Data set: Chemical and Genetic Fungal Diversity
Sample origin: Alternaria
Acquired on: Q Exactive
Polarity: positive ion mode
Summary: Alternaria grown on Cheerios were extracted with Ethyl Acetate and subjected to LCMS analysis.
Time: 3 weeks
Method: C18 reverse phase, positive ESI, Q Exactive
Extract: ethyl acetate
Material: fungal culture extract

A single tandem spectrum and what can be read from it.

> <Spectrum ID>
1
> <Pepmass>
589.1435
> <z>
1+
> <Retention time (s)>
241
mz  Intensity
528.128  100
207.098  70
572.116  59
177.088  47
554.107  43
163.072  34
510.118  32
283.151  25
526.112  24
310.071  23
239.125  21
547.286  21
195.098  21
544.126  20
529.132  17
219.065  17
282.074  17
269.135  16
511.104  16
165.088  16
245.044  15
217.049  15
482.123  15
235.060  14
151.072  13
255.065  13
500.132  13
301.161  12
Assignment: The ion is C30H25N2O11+. Another ion of the same compound would help confirm this.
Annotated peaks: 217.049 C12H9O4+ | 219.065 C12H11O4+ | 235.060 C12H11O5+ | 245.044 C13H9O5+ | 255.065 C15H11O4+ | 310.071 C17H12NO5+ | 482.123 C28H20NO7+ | 500.132 C28H22NO8+ (C2H3NO3 lost) | 510.118 C29H20NO8+ (CH5NO3 lost) | 526.112 C29H20NO9+ (CH5NO2 lost) | 528.128 C29H22NO9+ (CH3NO2 lost) | 554.107 C30H20NO10+ (H2O + NH3 lost) | 572.116 C30H22NO11+ (NH3 lost)
